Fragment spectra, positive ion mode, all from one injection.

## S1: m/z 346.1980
55.0548 / 43 C4H7+
69.0701 / 46 C5H9+
70.0654 / 90 C4H8N+
72.0811 / 984 C4H10N+
73.0843 / 45
84.0809 / 83 C5H10N+
86.0965 / 999 C5H12N+
88.0391 / 44 C3H6NO2+
118.0863 / 81 C5H12NO2+
132.1018 / 107 C6H14NO2+
141.1022 / 46 C7H13N2O+
169.0973 / 135 C8H13N2O2+ loss of C7H15NO4
183.1128 / 68 C9H15N2O2+ loss of C6H13NO4
187.1077 / 349 C8H15N2O3+ loss of C7H13NO3
201.1234 / 205 C9H17N2O3+ loss of C6H11NO3
212.0912 / 53 C10H14NO4+ loss of C5H14N2O2
214.1185 / 79 C9H16N3O3+ loss of C6H12O3
215.1027 / 166 C9H15N2O4+ loss of C6H13NO2
229.1183 / 240 C10H17N2O4+ loss of C5H11NO2
233.1129 / 116 C9H17N2O5+ loss of C6H11NO
246.1441 / 63 C10H20N3O4+ loss of C5H8O2
247.1285 / 86 C10H19N2O5+ loss of C5H9NO
ID: Ion C15H28N3O6+, likely [M+H]+ of C15H27N3O6; structure open. Class: Polypeptides. RT 1.7 min.
Chance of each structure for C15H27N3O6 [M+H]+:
- Val-Asp-Ile, CCC(C)C(NC(=O)C(CC(=O)O)NC(=O)C(N)C(C)C)C(=O)O: 9%
- Val-Asp-Leu, CC(C)CC(NC(=O)C(CC(=O)O)NC(=O)C(N)C(C)C)C(=O)O: 7%
- something else: 84%

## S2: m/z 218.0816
67.0182 / 201 C4H3O+ loss of C8H9NO2
72.0810 / 25
84.0808 / 31
84.9596 / 13
86.0965 / 78
87.0442 / 95 C4H7O2+ loss of C8H5NO
102.0550 / 29 C4H8NO2+ loss of C8H4O
126.0911 / 15
135.0803 / 13
144.0444 / 14
144.0807 / 94 C10H10N+ loss of C2H2O3
146.0602 / 24
146.1173 / 30
153.0136 / 14
158.1540 / 50
160.0759 / 15
172.0767 / 21
172.0973 / 48
194.9433 / 13
200.0708 / 648 C12H10NO2+ loss of H2O
201.0745 / 40
218.0815 / 999 C12H12NO3+ (precursor)
ID: Ion C12H12NO3+, likely [M+H]+ of C12H11NO3; structure open. RT 1.7 min.

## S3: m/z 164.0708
56.9653 / 83
80.9458 / 27
85.0288 / 24
91.0544 / 23
99.0443 / 26
100.0247 / 34
105.0703 / 36
116.9662 / 76
117.0545 / 41
123.0444 / 25
124.0763 / 28
128.0496 / 60 C9H6N+ loss of 2 H2O
131.0310 / 79
136.0757 / 71 C8H10NO+ loss of CO
137.0598 / 134 C8H9O2+ loss of HCN
139.9822 / 132
140.9821 / 78
141.9785 / 103
146.0601 / 999 C9H8NO+ loss of H2O
146.0817 / 66
147.0637 / 82
164.0701 / 41 C9H10NO2+ (precursor)
ID: Ion C9H10NO2+, likely [M+H]+ of C9H9NO2; structure open. RT 1.7 min.
Chance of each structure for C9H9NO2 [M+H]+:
- 3-hydroxy-3-methyloxindole, CC1(O)C(=O)Nc2ccccc21: 23%
- 2-(ethylideneamino)benzoic acid, CC=Nc1ccccc1C(=O)O: 3%
- something else: 74%

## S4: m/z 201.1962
69.0702 / 23 C5H9+ loss of C6H16N2O
71.0858 / 36 C5H11+ loss of C6H14N2O
81.0700 / 133 C6H9+ loss of C5H16N2O
86.0965 / 999 C5H12N+ loss of C6H13NO
87.0997 / 27
99.0804 / 64 C6H11O+ loss of C5H14N2
100.0756 / 15
103.1229 / 119 C5H15N2+ loss of C6H10O
116.1070 / 14 C6H14NO+ loss of C5H11N
128.1069 / 51 C7H14NO+ loss of C4H11N
130.0651 / 13
146.0600 / 21
174.0551 / 25
184.1696 / 416 C11H22NO+ loss of NH3
185.1730 / 24
201.1961 / 792 C11H25N2O+ (precursor)
ID: Level 2: C11H24N2O | [M+H]+ | CCCCCC(=O)NCCCCCN. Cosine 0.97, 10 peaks. RT 1.7 min.

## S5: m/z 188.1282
55.0547 / 19
69.0701 / 43 C5H9+ loss of C4H9NO3
82.0652 / 45 C5H8N+ loss of C4H10O3
83.0856 / 41 C6H11+ loss of C3H7NO3
86.0965 / 29
93.0698 / 30
95.0855 / 74 C7H11+ loss of C2H7NO3
96.0443 / 47 C5H6NO+ loss of C4H12O2
96.0807 / 49 C6H10N+ loss of C3H8O3
97.0648 / 36
110.0600 / 100 C6H8NO+ loss of C3H10O2
110.0964 / 436 C7H12N+ loss of C2H6O3
111.0997 / 17
126.0912 / 18
138.0913 / 999 C8H12NO+ loss of CH6O2
139.0758 / 21
139.0947 / 44
140.1069 / 120 C8H14NO+ loss of CH4O2
156.1020 / 463 C8H14NO2+ loss of CH4O
157.1055 / 21
170.1175 / 552 C9H16NO2+ loss of H2O
171.1211 / 26
ID: Ion C9H18NO3+, likely [M+H]+ of C9H17NO3; structure open. RT 1.7 min.

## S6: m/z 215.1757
69.0702 / 19 C5H9+ loss of C6H14N2O2
71.0494 / 38 C4H7O+ loss of C7H16N2O
72.0446 / 40 C3H6NO+ loss of C8H17NO
84.0809 / 18 C5H10N+ loss of C6H13NO2
86.0965 / 467 C5H12N+ loss of C6H11NO2
100.0755 / 11 C5H10NO+ loss of C6H13NO
128.0406 / 22
128.1069 / 459 C7H14NO+ loss of C4H9NO
129.0475 / 12
129.1103 / 15
141.0481 / 48
145.1335 / 999 C7H17N2O+ loss of C4H6O
146.1373 / 23
156.1383 / 109 C9H18NO+ loss of C2H5NO
157.0762 / 22
173.1648 / 107 C9H21N2O+ loss of C2H2O
185.0376 / 25
197.1072 / 380
197.1647 / 21 C11H21N2O+ loss of H2O
198.1103 / 33
215.1753 / 237 C11H23N2O2+ (precursor)
ID: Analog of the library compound (CCC(=O)NCCCCCNC(C)=O); mass difference +14.0157, +CH2. Ion C11H23N2O2+, neutral C11H22N2O2. Likely change: one more CH2 (methylated form or homolog). The scaffold is a hypothesis. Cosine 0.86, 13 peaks. RT 1.7 min.

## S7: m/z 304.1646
55.0547 / 105 C4H7+
70.0654 / 180 C4H8N+
72.0810 / 922 C4H10N+
84.0809 / 197 C5H10N+
86.0964 / 414 C5H12N+
96.0807 / 92
100.0756 / 292
110.0714 / 69 C5H8N3+ loss of C11H14O3
116.0708 / 78 C5H10NO2+ loss of C11H12N2O
120.0811 / 88 C8H10N+ loss of C8H12N2O3
129.1026 / 87 C6H13N2O+ loss of C10H9NO2
132.1021 / 68
140.0706 / 173
144.0810 / 96 C10H10N+ loss of C6H12N2O3
146.0601 / 108 C9H8NO+ loss of C7H14N2O2
159.0921 / 75 C10H11N2+ loss of C6H11NO3
188.0706 / 999 C11H10NO2+ loss of C5H12N2O
199.0869 / 97
205.0974 / 667 C11H13N2O2+ loss of C5H9NO
261.1598 / 129
287.1394 / 136 C16H19N2O3+ loss of NH3
304.1651 / 766 C16H22N3O3+ (precursor)
ID: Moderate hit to Val-trp, c1(CC(NC(=O)C(N)C(C)C)C(=O)O)c[nH]c2ccccc12; C16H21N3O3 as [M+H]+. The formula is firmer than the structure. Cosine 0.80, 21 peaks. RT 1.8 min.

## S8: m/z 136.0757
56.9653 / 26
81.0701 / 18
91.0543 / 999 C7H7+ loss of CH3NO
92.0576 / 43
118.0654 / 34
119.0492 / 15
125.0308 / 26
134.0363 / 23
136.0758 / 296 C8H10NO+ (precursor)
ID: Ion formula C8H10NO+; adduct and structure open. RT 1.8 min.

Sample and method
Source given for the study: environmental samples
Mass spectrometer: Q Exactive
Study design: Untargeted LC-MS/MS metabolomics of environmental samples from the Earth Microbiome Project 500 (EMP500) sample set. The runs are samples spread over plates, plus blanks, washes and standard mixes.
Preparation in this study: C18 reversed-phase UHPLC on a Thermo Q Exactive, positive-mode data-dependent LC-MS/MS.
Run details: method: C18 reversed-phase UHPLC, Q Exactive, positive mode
Dataset: EMP 500 Metabolomics
Keywords: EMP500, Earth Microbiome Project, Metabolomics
